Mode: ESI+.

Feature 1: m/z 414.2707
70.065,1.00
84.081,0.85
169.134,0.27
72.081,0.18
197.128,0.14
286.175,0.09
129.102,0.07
Likely formula C19H35N5O5 ([M+H]+, ion C19H36N5O5+). (p = 1.00). RT = 12.0 min Collision energy 50.
Peak formulas, by exact mass: 70.065 C4H8N+; 72.081 C4H10N+; 84.081 C5H10N+; 129.102 C6H13N2O+; 169.134 C9H17N2O+; 197.128 C10H17N2O2+
Chance of each structure for C19H35N5O5 [M+H]+: CC(NC(=O)C(NC(=O)C1CCCN1C(=O)C(N)CCCCN)C(C)C)C(=O)O (in silico), p=0.20; something else, p=0.80

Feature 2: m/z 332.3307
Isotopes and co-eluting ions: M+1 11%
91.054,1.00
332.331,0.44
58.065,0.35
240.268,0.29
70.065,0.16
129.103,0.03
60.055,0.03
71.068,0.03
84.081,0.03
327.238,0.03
The ion is C23H42N+. Class: Benzene and substituted derivatives. (p = 1.00). RT = 12.1 min Collision energy 50.
Peak formulas, by exact mass: 58.065 C3H8N+; 70.065 C4H8N+; 91.054 C7H7+; 240.268 C16H34N+ (C7H8 lost); 332.331 precursor

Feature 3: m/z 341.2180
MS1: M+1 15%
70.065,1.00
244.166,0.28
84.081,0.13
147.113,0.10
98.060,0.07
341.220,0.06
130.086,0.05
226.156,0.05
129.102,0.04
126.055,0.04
[M+H]+ of prolylprolyllysine (C16H28N4O4); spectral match. NCCCCC(NC(=O)C1CCCN1C(=O)C1CCCN1)C(=O)O. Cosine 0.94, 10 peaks. RT = 12.0 min Collision energy 50.
Peak formulas, by exact mass: 70.065 C4H8N+ pyrrolinium (proline/pyrrolidine immonium); 84.081 C5H10N+; 98.060 C5H8NO+ (*C(=O)C1CCCN1); 126.055 C6H8NO2+; 129.102 C6H13N2O+; 130.086 C6H12NO2+ (*C(CCCCN)C(=O)O); 147.113 C6H15N2O2+ (*NC(CCCCN)C(=O)O); 226.156 C11H20N3O2+ (C5H9NO2 lost); 244.166 C11H22N3O3+ (*N1CCCC1C(=O)NC(CCCCN)C(=O)O); 341.220 precursor

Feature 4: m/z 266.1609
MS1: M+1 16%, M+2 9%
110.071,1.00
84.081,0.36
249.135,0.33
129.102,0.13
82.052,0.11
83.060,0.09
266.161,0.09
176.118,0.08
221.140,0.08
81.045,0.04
The ion is C12H20N5O2+. Class: Carboxylic acids and derivatives. (p = 0.95). RT = 12.0 min Collision energy 50.
Peak formulas, by exact mass: 81.045 C4H5N2+ (C8H15N3O2 lost); 83.060 C4H7N2+ (C8H13N3O2 lost); 84.081 C5H10N+ (C7H10N4O2 lost); 110.071 C5H8N3+ (C7H12N2O2 lost); 129.102 C6H13N2O+ (C6H7N3O lost); 176.118 C10H14N3+ (C2H6N2O2 lost); 249.135 C12H17N4O2+ (NH3 lost); 266.161 precursor

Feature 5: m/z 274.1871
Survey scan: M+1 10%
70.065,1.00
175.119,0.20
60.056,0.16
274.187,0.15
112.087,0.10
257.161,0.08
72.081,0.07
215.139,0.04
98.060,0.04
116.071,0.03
The ion is C11H24N5O3+. Class: Carboxylic acids and derivatives. (p = 1.00). RT = 12.1 min Collision energy 50.
Peak formulas, by exact mass: 70.065 C4H8N+; 72.081 C4H10N+; 98.060 C5H8NO+ (C6H16N4O2 lost); 112.087 C5H10N3+ (C6H14N2O3 lost); 175.119 C6H15N4O2+ (C5H9NO lost); 215.139 C10H19N2O3+ (CH5N3 lost); 257.161 C11H21N4O3+ (NH3 lost); 274.187 precursor

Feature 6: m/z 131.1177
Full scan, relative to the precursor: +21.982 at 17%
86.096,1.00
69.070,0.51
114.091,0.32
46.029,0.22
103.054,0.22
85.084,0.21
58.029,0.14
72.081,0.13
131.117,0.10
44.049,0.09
Likely formula C6H14N2O ([M+H]+, ion C6H15N2O+). Class: Carboxylic acids and derivatives. (p = 0.97). RT = 12.0 min Collision energy 50.
Peak formulas, by exact mass: 44.049 C2H6N+ (C4H9NO lost); 46.029 CH4NO+ (C5H11N lost); 58.029 C2H4NO+ (C4H11N lost); 69.070 C5H9+ (CH6N2O lost); 72.081 C4H10N+ (C2H5NO lost); 86.096 C5H12N+ (CH3NO lost); 114.091 C6H12NO+ (NH3 lost); 131.117 precursor
Chance of each structure for C6H14N2O [M+H]+: N-(5-aminopentyl)formamide, NCCCCCNC=O, p=0.45; something else, p=0.55

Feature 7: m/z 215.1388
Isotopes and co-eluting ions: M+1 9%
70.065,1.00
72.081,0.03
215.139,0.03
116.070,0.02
Level 2: H-Pro-Val-OH | C10H18N2O3 | [M+H]+ | C(=O)(O)C(NC(=O)C1CCCN1)C(C)C. RT = 12.1 min Collision energy 50.
Peak formulas, by exact mass: 70.065 C4H8N+ pyrrolinium (proline/pyrrolidine immonium); 72.081 C4H10N+ valine immonium; 116.070 C5H10NO2+ (*NC(C(=O)O)C(C)C); 215.139 precursor

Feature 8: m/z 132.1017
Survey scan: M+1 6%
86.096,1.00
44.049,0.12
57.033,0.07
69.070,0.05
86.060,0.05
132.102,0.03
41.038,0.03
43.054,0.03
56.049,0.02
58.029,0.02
[M+H]+ of C6H13NO2. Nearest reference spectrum Leucine, CC(C)CC(N)C(=O)O; the fit is partial, so an isomer is as likely. Alternative with the same formula: Norleucine (CCCCC(N)C(=O)O). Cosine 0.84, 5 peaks. RT = 12.0 min Collision energy 50.
Peak formulas, by exact mass: 41.038 C3H5+ (C3H9NO2 lost); 43.054 C3H7+ (C3H7NO2 lost); 44.049 C2H6N+ (C4H8O2 lost); 69.070 C5H9+ (CH5NO2 lost); 86.096 C5H12N+ (CH2O2 lost); 132.102 precursor

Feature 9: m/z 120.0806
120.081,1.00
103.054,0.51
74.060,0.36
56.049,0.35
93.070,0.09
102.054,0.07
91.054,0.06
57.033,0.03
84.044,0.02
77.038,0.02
The ion is C8H10N+. Possibly formed in the source. (p = 1.00). RT = 12.0 min Collision energy 50.
Peak formulas, by exact mass: 56.049 C3H6N+ (C5H4 lost); 77.038 C6H5+ (C2H5N lost); 91.054 C7H7+ (CH3N lost); 93.070 C7H9+ (HCN lost); 103.054 C8H7+ (NH3 lost); 120.081 precursor

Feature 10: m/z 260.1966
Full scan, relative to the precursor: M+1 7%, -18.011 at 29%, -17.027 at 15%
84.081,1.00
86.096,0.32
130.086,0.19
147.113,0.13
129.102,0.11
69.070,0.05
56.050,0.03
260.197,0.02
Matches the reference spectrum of H-Lys-Leu-OH. Formula C12H25N3O3, ion [M+H]+, structure CC(C)CC(NC(=O)C(N)CCCCN)C(=O)O. Ambiguous: isoleucyl-lysine (CCC(C)C(N)C(=O)NC(CCCCN)C(=O)O) fits too. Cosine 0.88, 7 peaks. RT = 12.0 min Collision energy 50.
Peak formulas, by exact mass: 56.050 C3H6N+; 84.081 C5H10N+ (C7H16N2O3 lost); 86.096 C5H12N+ (C7H14N2O3 lost); 129.102 C6H13N2O+ (C6H13NO2 lost); 130.086 C6H12NO2+ (C6H14N2O lost); 147.113 C6H15N2O2+ (C6H11NO lost); 260.197 precursor

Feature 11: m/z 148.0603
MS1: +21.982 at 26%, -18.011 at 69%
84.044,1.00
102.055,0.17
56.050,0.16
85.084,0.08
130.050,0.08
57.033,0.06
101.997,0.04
The ion is C5H10NO4+. Class: Carboxylic acids and derivatives. (p = 1.00). RT = 12.0 min Collision energy 50.
Peak formulas, by exact mass: 56.050 C3H6N+ (C2H4O4 lost); 57.033 C3H5O+ (C2H5NO3 lost); 84.044 C4H6NO+ (CH2O2 + H2O lost); 102.055 C4H8NO2+ (CH2O2 lost); 130.050 C5H8NO3+ (H2O lost)

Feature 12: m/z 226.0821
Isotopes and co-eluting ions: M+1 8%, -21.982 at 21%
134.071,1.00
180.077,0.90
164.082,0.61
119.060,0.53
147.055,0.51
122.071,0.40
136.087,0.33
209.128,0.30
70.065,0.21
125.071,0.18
Likely formula C9H11N3O4 ([M+H]+, ion C9H12N3O4+). Class: Carboxylic acids and derivatives. (p = 0.95). RT = 12.0 min Collision energy 50.
Peak formulas, by exact mass: 70.065 C4H8N+ (C5H4N2O4 lost); 119.060 C7H7N2+ (C2H5NO4 lost); 122.071 C6H8N3+ (C3H4O4 lost); 125.071 C6H9N2O+ (C3H3NO3 lost); 134.071 C7H8N3+ (C2H4O4 lost); 136.087 C7H10N3+ (C2H2O4 lost); 147.055 C8H7N2O+ (CH5NO3 lost); 164.082 C8H10N3O+ (CH2O3 lost); 180.077 C8H10N3O2+ (CH2O2 lost)
Chance of each structure for C9H11N3O4 [M+H]+: 3-[(3S)-3-amino-3-carboxypropyl]pyrazine-2-carboxylic acid, NC(CCc1nccnc1C(=O)O)C(=O)O, p=0.09; 2-[5-(2-aminoethyl)-1H-imidazol-2-yl]but-2-enedioic acid, NCCc1cnc(C(=CC(=O)O)C(=O)O)[nH]1, p=0.03; something else, p=0.88

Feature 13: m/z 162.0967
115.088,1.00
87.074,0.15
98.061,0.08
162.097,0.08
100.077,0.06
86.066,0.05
No annotation. RT = 12.0 min Collision energy 50.

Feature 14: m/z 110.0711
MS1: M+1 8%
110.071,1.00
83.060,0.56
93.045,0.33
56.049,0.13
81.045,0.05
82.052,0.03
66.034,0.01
The ion is C5H8N3+. Possibly formed in the source. (p = 1.00). RT = 12.0 min Collision energy 50.
Peak formulas, by exact mass: 56.049 C3H6N+ (C2H2N2 lost); 81.045 C4H5N2+ (CH3N lost); 83.060 C4H7N2+ (HCN lost); 93.045 C5H5N2+ (NH3 lost); 110.071 precursor

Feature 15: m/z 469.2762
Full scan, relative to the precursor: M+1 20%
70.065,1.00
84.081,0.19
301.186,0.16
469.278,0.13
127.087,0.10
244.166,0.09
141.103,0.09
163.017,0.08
Likely formula C21H36N6O6 ([M+H]+, ion C21H37N6O6+). Class: Polypeptides. (p = 0.98). RT = 12.1 min Collision energy 50.
Peak formulas, by exact mass: 70.065 C4H8N+; 84.081 C5H10N+; 127.087 C6H11N2O+; 141.103 C7H13N2O+; 244.166 C11H22N3O3+; 469.278 precursor
Chance of each structure for C21H36N6O6 [M+H]+: CC(NC(=O)C1CCCN1)C(=O)NCC(=O)N1CCCC1C(=O)NC(CCCCN)C(=O)O (in silico), p=0.22; something else, p=0.78

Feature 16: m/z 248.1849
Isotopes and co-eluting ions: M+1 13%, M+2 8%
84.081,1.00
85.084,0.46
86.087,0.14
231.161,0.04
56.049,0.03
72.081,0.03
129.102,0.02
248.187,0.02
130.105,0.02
No confident match or formula. RT = 12.0 min Collision energy 50.

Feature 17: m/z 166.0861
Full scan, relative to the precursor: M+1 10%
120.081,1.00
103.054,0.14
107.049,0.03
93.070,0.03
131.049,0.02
C9H11NO2, seen as [M+H]+. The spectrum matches Phenylalanine, NC(Cc1ccccc1)C(=O)O (MSI level 2). Belongs to Carboxylic acids and derivatives. RT = 12.0 min Collision energy 50.
Peak formulas, by exact mass: 93.070 C7H9+ (C2H3NO2 lost); 103.054 C8H7+ (CH5NO2 lost); 107.049 C7H7O+ (C2H5NO lost); 120.081 C8H10N+ (CH2O2 lost); 131.049 C9H7O+ (H2O + NH3 lost)

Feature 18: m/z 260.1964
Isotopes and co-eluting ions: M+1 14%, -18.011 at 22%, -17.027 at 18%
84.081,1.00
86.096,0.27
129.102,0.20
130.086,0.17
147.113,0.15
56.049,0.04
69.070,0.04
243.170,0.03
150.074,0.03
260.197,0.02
Neutral formula C12H25N3O3 ([M+H]+); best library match H-Lys-Leu-OH, SMILES CC(C)CC(NC(=O)C(N)CCCCN)C(=O)O. Alternative with the same formula: isoleucyl-lysine (CCC(C)C(N)C(=O)NC(CCCCN)C(=O)O). Belongs to Organic acids and derivatives > Carboxylic acids and derivatives. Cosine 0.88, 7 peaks. RT = 12.1 min Collision energy 50.
Peak formulas, by exact mass: 56.049 C3H6N+; 84.081 C5H10N+ (C7H16N2O3 lost); 86.096 C5H12N+ (C7H14N2O3 lost); 129.102 C6H13N2O+ (C6H13NO2 lost); 130.086 C6H12NO2+ (C6H14N2O lost); 147.113 C6H15N2O2+ (C6H11NO lost); 243.170 C12H23N2O3+ (NH3 lost); 260.197 precursor

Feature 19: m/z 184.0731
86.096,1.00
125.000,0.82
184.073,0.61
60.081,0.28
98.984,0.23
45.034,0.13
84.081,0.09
Best structure, with high confidence: Phosphocholine, C[N+](C)(C)CCOP(=O)([O-])O (C5H15NO4P, [M]+). (p = 0.96). RT = 12.0 min Collision energy 50.
Peak formulas, by exact mass: 45.034 C2H5O+ (C3H10NO3P lost); 60.081 C3H10N+ protonated trimethylamine; 84.081 C5H10N+ (H5O4P lost); 86.096 C5H12N+ (H3PO4 lost); 98.984 H4O4P+ (C5H11N lost); 125.000 C2H6O4P+ (C3H9N lost); 184.073 precursor
Chance of each structure for C5H14NO4P [M]+: Phosphocholine, C[N+](C)(C)CCOP(=O)([O-])O, p=0.96; something else, p=0.04

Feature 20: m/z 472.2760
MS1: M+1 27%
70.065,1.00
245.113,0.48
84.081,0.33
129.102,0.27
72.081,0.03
The ion is C21H38N5O7+. (p = 1.00). RT = 12.0 min Collision energy 50.
Peak formulas, by exact mass: 70.065 C4H8N+; 84.081 C5H10N+; 129.102 C6H13N2O+; 245.113 C10H17N2O5+

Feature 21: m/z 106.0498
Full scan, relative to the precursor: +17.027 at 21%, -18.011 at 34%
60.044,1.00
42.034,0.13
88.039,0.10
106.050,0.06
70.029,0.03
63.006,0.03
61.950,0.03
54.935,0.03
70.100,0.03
The ion is C3H8NO3+. Possibly formed in the source. (p = 1.00). RT = 12.0 min Collision energy 50.
Peak formulas, by exact mass: 42.034 C2H4N+ (CH2O2 + H2O lost); 60.044 C2H6NO+ (CH2O2 lost); 88.039 C3H6NO2+ (H2O lost); 106.050 precursor

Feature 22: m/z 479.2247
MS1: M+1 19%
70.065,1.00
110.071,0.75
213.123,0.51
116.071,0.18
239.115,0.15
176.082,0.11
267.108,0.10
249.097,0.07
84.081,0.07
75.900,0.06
Likely formula C21H30N6O7 ([M+H]+, ion C21H31N6O7+). Class: Polypeptides. (p = 0.99). RT = 12.0 min Collision energy 50.
Peak formulas, by exact mass: 70.065 C4H8N+; 84.081 C5H10N+; 110.071 C5H8N3+; 116.071 C5H10NO2+; 176.082 C9H10N3O+; 213.123 C10H17N2O3+; 239.115 C12H17NO4+•; 249.097 C10H17O7+; 267.108 C11H15N4O4+

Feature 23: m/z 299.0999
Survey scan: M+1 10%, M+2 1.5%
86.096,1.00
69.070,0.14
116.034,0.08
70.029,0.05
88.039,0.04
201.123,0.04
Likely formula C9H19N2O7P ([M+H]+, ion C9H20N2O7P+). (p = 0.99). RT = 12.1 min Collision energy 50.
Peak formulas, by exact mass: 69.070 C5H9+; 70.029 C3H4NO+; 86.096 C5H12N+; 88.039 C3H6NO2+; 116.034 C4H6NO3+ (C5H14NO4P lost)
Chance of each structure for C9H19N2O7P [M+H]+: CCC(C)C(N)C(=O)NC(COP(=O)(O)O)C(=O)O (in silico), p=0.19; CC(C)CC(N)C(=O)NC(COP(=O)(O)O)C(=O)O (in silico), p=0.04; something else, p=0.77

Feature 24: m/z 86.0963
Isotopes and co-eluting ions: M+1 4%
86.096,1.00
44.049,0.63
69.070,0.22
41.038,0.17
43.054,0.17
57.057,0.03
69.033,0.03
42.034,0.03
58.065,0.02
The ion is C5H12N+. Possibly formed in the source. (p = 1.00). RT = 12.1 min Collision energy 50.
Peak formulas, by exact mass: 41.038 C3H5+ (C2H7N lost); 42.034 C2H4N+ (C3H8 lost); 43.054 C3H7+ (C2H5N lost); 44.049 C2H6N+ (C3H6 lost); 69.070 C5H9+ (NH3 lost); 86.096 precursor

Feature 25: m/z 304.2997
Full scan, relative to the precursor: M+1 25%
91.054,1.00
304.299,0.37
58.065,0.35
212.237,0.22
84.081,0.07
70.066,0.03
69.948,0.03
The ion is C21H38N+. Class: Benzene and substituted derivatives. (p = 1.00). RT = 12.0 min Collision energy 50.
Peak formulas, by exact mass: 58.065 C3H8N+; 84.081 C5H10N+; 91.054 C7H7+; 212.237 C14H30N+ (C7H8 lost); 304.299 precursor

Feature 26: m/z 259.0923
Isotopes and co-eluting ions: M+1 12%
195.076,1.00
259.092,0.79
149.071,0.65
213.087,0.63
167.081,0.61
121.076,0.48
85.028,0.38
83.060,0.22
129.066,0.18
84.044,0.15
Likely formula C10H14N2O6 ([M+H]+, ion C10H15N2O6+). Class: Carboxylic acids and derivatives. (p = 0.85). RT = 12.0 min Collision energy 50.
Peak formulas, by exact mass: 83.060 C4H7N2+ (C6H8O6 lost); 84.044 C4H6NO+ (C6H9NO5 lost); 85.028 C4H5O2+ (C6H10N2O4 lost); 121.076 C7H9N2+ (C3H6O6 lost); 129.066 C5H9N2O2+ (C5H6O4 lost); 149.071 C8H9N2O+ (C2H6O5 lost); 167.081 C8H11N2O2+ (C2H4O4 lost); 195.076 C9H11N2O3+ (CH2O2 + H2O lost); 213.087 C9H13N2O4+ (CH2O2 lost); 259.092 precursor
Chance of each structure for C10H14N2O6 [M+H]+: O=C(O)CCC1N=C(O)C(CCC(=O)O)N=C1O, p=0.23; N#CCCC(NC(CCC(=O)O)C(=O)O)C(=O)O (in silico), p=0.03; something else, p=0.74

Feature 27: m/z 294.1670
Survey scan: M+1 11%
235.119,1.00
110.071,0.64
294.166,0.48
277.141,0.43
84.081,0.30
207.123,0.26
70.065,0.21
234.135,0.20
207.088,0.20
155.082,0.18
Likely formula C12H19N7O2 ([M+H]+, ion C12H20N7O2+). Class: Carboxylic acids and derivatives. (p = 0.96). RT = 12.0 min Collision energy 50.
Peak formulas, by exact mass: 70.065 C4H8N+; 84.081 C5H10N+; 110.071 C5H8N3+ (C7H12N4O2 lost); 155.082 C7H11N2O2+ (C5H9N5 lost); 207.088 C9H11N4O2+ (C3H9N3 lost); 207.123 C8H13N7+•; 234.135 C11H16N5O+ (CH4N2O lost); 235.119 C11H15N4O2+ (CH5N3 lost); 277.141 C12H17N6O2+ (NH3 lost); 294.166 precursor

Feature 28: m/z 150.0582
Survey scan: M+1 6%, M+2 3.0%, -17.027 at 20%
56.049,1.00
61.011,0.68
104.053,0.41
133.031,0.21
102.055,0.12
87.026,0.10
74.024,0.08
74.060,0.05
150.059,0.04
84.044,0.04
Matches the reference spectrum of Methionine. Formula C5H11NO2S, ion [M+H]+, structure CSCCC(N)C(=O)O. Belongs to Carboxylic acids and derivatives. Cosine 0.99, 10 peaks. RT = 12.0 min Collision energy 50.
Peak formulas, by exact mass: 56.049 C3H6N+ (C2H6O2S lost); 61.011 C2H5S+ (C3H7NO2 lost); 74.024 C2H4NO2+ (C3H8S lost); 74.060 C3H8NO+ (C2H4OS lost); 84.044 C4H6NO+ (CH6OS lost); 87.026 C4H7S+ (CH5NO2 lost); 102.055 C4H8NO2+ (CH4S lost); 104.053 C4H10NS+ (CH2O2 lost); 133.031 C5H9O2S+ (NH3 lost); 150.059 precursor

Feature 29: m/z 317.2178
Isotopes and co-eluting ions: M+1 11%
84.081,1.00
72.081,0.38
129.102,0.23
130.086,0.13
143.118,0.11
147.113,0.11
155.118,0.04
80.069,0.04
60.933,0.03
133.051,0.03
Likely formula C14H28N4O4 ([M+H]+, ion C14H29N4O4+). Class: Polypeptides. (p = 1.00). RT = 12.1 min Collision energy 50.
Peak formulas, by exact mass: 72.081 C4H10N+; 84.081 C5H10N+; 129.102 C6H13N2O+ (C8H16N2O3 lost); 130.086 C6H12NO2+ (C8H17N3O2 lost); 143.118 C7H15N2O+ (C7H14N2O3 lost); 147.113 C6H15N2O2+ (C8H14N2O2 lost); 155.118 C8H15N2O+ (C6H14N2O3 lost)
Chance of each structure for C14H28N4O4 [M+H]+: alanylvalyllysine, CC(N)C(=O)NC(C(=O)NC(CCCCN)C(=O)O)C(C)C, p=0.15; something else, p=0.85

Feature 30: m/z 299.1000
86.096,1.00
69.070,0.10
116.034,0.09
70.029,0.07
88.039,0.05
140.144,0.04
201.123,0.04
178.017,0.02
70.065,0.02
Likely formula C9H19N2O7P ([M+H]+, ion C9H20N2O7P+). Class: Carboxylic acids and derivatives. (p = 0.99). RT = 12.0 min Collision energy 50.
Peak formulas, by exact mass: 69.070 C5H9+; 70.029 C3H4NO+; 86.096 C5H12N+; 88.039 C3H6NO2+; 116.034 C4H6NO3+ (C5H14NO4P lost)
Chance of each structure for C9H19N2O7P [M+H]+: CCC(C)C(N)C(=O)NC(COP(=O)(O)O)C(=O)O (in silico), p=0.19; CC(C)CC(N)C(=O)NC(COP(=O)(O)O)C(=O)O (in silico), p=0.04; something else, p=0.77

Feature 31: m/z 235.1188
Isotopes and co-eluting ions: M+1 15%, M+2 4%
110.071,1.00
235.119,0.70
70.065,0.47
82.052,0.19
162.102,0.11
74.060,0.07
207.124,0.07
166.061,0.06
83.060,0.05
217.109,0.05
Cyclo(his-pro), C11H14N4O2, [M+H]+, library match (level 2). SMILES O=C1NC(Cc2cnc[nH]2)C(=O)N2CCCC12 Possibly an in-source product of scan 27. RT = 12.0 min Collision energy 50.
Peak formulas, by exact mass: 70.065 C4H8N+ (C7H7N3O2 lost); 83.060 C4H7N2+ (C7H8N2O2 lost); 110.071 C5H8N3+ (C6H7NO2 lost); 162.102 C9H12N3+ (C2H3NO2 lost); 166.061 C7H8N3O2+ (C4H7N lost); 207.124 C10H15N4O+ (CO lost); 217.109 C11H13N4O+ (H2O lost); 235.119 precursor

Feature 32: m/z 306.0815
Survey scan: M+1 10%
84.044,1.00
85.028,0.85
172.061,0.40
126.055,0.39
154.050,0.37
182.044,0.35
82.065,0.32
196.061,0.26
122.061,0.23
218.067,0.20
Likely formula C11H15NO9 ([M+H]+, ion C11H16NO9+). Class: Carboxylic acids and derivatives. (p = 0.99). RT = 12.1 min Collision energy 50.
Peak formulas, by exact mass: 82.065 C5H8N+; 84.044 C4H6NO+; 85.028 C4H5O2+; 122.061 C7H8NO+ (C4H8O8 lost); 126.055 C6H8NO2+ (C5H8O7 lost); 154.050 C7H8NO3+ (C4H8O6 lost); 172.061 C7H10NO4+ (C4H6O5 lost); 182.044 C8H8NO4+ (C3H8O5 lost); 196.061 C9H10NO4+ (C2H6O5 lost); 218.067 C8H12NO6+ (C3H4O3 lost)

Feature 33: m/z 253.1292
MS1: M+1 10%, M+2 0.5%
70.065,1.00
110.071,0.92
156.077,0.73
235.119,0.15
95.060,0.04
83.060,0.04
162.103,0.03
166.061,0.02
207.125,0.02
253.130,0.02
The ion is C11H17N4O3+. Class: Carboxylic acids and derivatives. (p = 1.00). RT = 12.0 min Collision energy 50.
Peak formulas, by exact mass: 70.065 C4H8N+ (C7H9N3O3 lost); 95.060 C5H7N2+ (C6H10N2O3 lost); 110.071 C5H8N3+ (C6H9NO3 lost); 156.077 C6H10N3O2+ (C5H7NO lost); 235.119 C11H15N4O2+ (H2O lost); 253.130 precursor

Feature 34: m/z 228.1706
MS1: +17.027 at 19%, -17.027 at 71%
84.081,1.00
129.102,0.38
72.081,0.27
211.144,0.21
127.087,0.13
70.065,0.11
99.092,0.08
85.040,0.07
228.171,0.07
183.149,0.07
The ion is C11H22N3O2+. Class: Carboxylic acids and derivatives. (p = 0.98). RT = 12.0 min Collision energy 50.
Peak formulas, by exact mass: 70.065 C4H8N+ (C7H14N2O2 lost); 72.081 C4H10N+ (C7H12N2O2 lost); 84.081 C5H10N+ (C6H12N2O2 lost); 85.040 C3H5N2O+ (C8H17NO lost); 99.092 C5H11N2+ (C6H11NO2 lost); 127.087 C6H11N2O+ (C5H11NO lost); 129.102 C6H13N2O+ (C5H9NO lost); 183.149 C10H19N2O+ (CH3NO lost); 211.144 C11H19N2O2+ (NH3 lost); 228.171 precursor

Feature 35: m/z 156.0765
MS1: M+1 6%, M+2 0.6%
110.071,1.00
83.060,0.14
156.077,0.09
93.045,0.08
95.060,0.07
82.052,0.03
[M+H]+, C6H9N3O2, NC(Cc1cnc[nH]1)C(=O)O, histidine [level 2]. (Organic acids and derivatives / Carboxylic acids and derivatives) Possibly an in-source product of scan 33. RT = 12.1 min Collision energy 50.
Peak formulas, by exact mass: 83.060 C4H7N2+ (*Cc1cnc[nH]1); 93.045 C5H5N2+ (CH5NO2 lost); 95.060 C5H7N2+ (CH3NO2 lost); 110.071 C5H8N3+ histidine immonium; 156.077 precursor

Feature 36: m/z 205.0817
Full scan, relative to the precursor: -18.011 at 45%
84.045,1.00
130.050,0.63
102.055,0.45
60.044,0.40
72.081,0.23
Likely formula C7H12N2O5 ([M+H]+, ion C7H13N2O5+). Class: Carboxylic acids and derivatives. (p = 0.91). RT = 12.0 min Collision energy 50.
Peak formulas, by exact mass: 60.044 C2H6NO+ (C5H7NO4 lost); 72.081 C4H10N+ (C3H3NO5 lost); 84.045 C4H6NO+ (C3H7NO4 lost); 102.055 C4H8NO2+ (C3H5NO3 lost); 130.050 C5H8NO3+ (C2H5NO2 lost)
Chance of each structure for C7H12N2O5 [M+H]+: glycyl-glutamate, NCC(=O)NC(CCC(=O)O)C(=O)O, p=0.40; Glutamylglycine, NC(CCC(=O)NCC(=O)O)C(=O)O, p=0.08; NC(CCC(=O)O)C(=O)NCC(=O)O, p=0.06; something else, p=0.46

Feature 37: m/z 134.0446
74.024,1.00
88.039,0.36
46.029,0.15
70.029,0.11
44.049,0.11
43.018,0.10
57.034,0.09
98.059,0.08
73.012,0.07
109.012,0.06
Aspartic acid, C4H7NO4, [M+H]+, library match (level 2). SMILES NC(CC(=O)O)C(=O)O. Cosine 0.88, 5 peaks. RT = 12.0 min Collision energy 50.
Peak formulas, by exact mass: 43.018 C2H3O+ (C2H5NO3 lost); 46.029 CH4NO+ (C3H4O3 lost); 70.029 C3H4NO+ (CH2O2 + H2O lost); 74.024 C2H4NO2+ (C2H4O2 lost); 88.039 C3H6NO2+ (CH2O2 lost)

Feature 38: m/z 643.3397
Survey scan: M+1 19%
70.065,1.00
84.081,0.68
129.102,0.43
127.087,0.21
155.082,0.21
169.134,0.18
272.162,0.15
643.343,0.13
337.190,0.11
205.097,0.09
Likely formula C27H46N8O10 ([M+H]+, ion C27H47N8O10+). (p = 0.95). RT = 12.0 min Collision energy 50.
Peak formulas, by exact mass: 70.065 C4H8N+; 84.081 C5H10N+; 127.087 C6H11N2O+; 129.102 C6H13N2O+; 155.082 C7H11N2O2+; 169.134 C9H17N2O+; 205.097 C11H13N2O2+; 272.162 C13H18N7+; 337.190 C19H23N5O+•; 643.343 precursor

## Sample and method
Acquired on: Thermo Orbitrap Exploris 240
Sample: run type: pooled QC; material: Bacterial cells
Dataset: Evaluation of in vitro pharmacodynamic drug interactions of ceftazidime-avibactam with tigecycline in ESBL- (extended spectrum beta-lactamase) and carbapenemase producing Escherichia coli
